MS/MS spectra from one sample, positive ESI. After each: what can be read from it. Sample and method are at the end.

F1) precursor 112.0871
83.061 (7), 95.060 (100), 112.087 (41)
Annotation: C5H9N3, seen as [M+H]+; assigned to Histamine, NCCc1c[nH]cn1. Class: Organonitrogen compounds. RT 0.3 min.
Fragment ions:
83.061 C4H7N2+
95.060 C5H7N2+
112.087 precursor
Possible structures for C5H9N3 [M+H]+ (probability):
97% Histamine, NCCc1c[nH]cn1
3% not listed

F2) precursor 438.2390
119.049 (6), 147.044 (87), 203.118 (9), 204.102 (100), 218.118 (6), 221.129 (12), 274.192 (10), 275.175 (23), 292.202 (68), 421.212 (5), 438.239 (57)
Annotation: Level 3: C25H31N3O4 | [M+H]+ | Dicoumaroyl Spermidine or isomer | O=C(C=Cc1ccc(O)cc1)NCCCCNCCCNC(=O)C=Cc1ccc(O)cc1. Belongs to Benzenoids / Benzene and substituted derivatives. RT 2.3 min.
Fragment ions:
119.049 C8H7O+
147.044 C9H7O2+
203.118 C12H15N2O+
204.102 C12H14NO2+
221.129 C12H17N2O2+
274.192 C16H24N3O+
275.175 C16H23N2O2+
292.202 C16H26N3O2+
421.212 C25H29N2O4+
438.239 precursor

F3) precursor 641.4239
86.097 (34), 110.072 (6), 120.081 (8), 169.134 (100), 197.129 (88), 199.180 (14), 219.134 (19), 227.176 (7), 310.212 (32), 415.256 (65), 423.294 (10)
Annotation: C31H57N6O8+; most likely C31H56N6O8 as [M+H]+. No structure assigned. Class: Polypeptides. RT 2.5 min.
Fragment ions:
86.097 C5H12N+
110.072 C5H8N3+
120.081 C8H10N+
169.134 C9H17N2O+
197.129 C10H17N2O2+
199.180 C11H23N2O+
219.134 C9H19N2O4+
227.176 C12H23N2O2+
310.212 C16H28N3O3+
415.256 C19H35N4O6+

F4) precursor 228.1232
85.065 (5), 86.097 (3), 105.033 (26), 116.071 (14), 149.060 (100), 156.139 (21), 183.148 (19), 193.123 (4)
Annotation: Composition C11H18NO4+; not identified further. Class: Benzene and substituted derivatives. RT 2.7 min.
Fragment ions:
85.065 C5H9O+
105.033 C7H5O+
149.060 C9H9O2+
156.139 C9H18NO+

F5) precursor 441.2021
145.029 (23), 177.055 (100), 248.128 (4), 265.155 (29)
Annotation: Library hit: Diferuloyl putrescine; C24H28N2O6; [M+H]+; COc1cc(C=CC(=O)NCCCCNC(=O)C=Cc2ccc(O)c(OC)c2)ccc1O. (Phenols). RT 2.9 min.
Fragment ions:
145.029 C9H5O2+
177.055 C10H9O3+ feruloyl acylium
248.128 C14H18NO3+ (*CCCCNC(=O)C=Cc1ccc(O)c(OC)c1)
265.155 C14H21N2O3+ (*NCCCCNC(=O)C=Cc1ccc(O)c(OC)c1)

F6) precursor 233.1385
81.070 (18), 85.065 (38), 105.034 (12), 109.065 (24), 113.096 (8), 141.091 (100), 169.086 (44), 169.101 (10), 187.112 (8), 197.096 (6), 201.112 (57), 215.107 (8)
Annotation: C11H21O5+; most likely C11H20O5 as [M+H]+. No structure assigned. RT 3.4 min.
Fragment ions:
81.070 C6H9+
85.065 C5H9O+
105.034 C7H5O+
109.065 C7H9O+
113.096 C7H13O+
141.091 C8H13O2+
169.086 C9H13O3+
201.112 C10H17O4+

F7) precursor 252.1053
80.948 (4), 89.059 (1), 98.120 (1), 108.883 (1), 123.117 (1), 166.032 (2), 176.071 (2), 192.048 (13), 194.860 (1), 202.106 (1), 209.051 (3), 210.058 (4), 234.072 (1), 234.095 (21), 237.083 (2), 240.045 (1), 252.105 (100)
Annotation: C13H18NO2S+; most likely C13H17NO2S as [M+H]+. No structure assigned. RT 3.5 min.
Fragment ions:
123.117 C9H15+
166.032 C8H8NOS+
176.071 C10H10NO2+
192.048 C10H10NOS+
209.051 C10H11NO2S+•
210.058 C10H12NO2S+
234.095 C13H16NOS+
252.105 precursor

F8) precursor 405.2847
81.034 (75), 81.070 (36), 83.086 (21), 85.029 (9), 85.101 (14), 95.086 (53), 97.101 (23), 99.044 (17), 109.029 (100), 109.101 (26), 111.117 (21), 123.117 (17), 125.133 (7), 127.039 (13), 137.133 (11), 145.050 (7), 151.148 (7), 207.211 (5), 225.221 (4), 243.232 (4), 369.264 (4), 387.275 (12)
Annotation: Composition C21H41O7+; not identified further. RT 4.3 min.
Fragment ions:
81.034 C5H5O+
81.070 C6H9+
83.086 C6H11+
85.029 C4H5O2+
85.101 C6H13+
95.086 C7H11+
97.101 C7H13+
99.044 C5H7O2+
109.029 C6H5O2+
109.101 C8H13+
111.117 C8H15+
123.117 C9H15+
125.133 C9H17+
127.039 C6H7O3+
137.133 C10H17+
145.050 C6H9O4+
151.148 C11H19+
207.211 C15H27+
243.232 C15H31O2+
369.264 C21H37O5+
387.275 C21H39O6+

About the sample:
Source: Homo sapiens
Acquired on: Q Exactive
Extract: methanol-water (1:1)
Method: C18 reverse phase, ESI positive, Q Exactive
Clinical group: no disease reported
Material: tooth powder
Title: phase2 1000 teeth
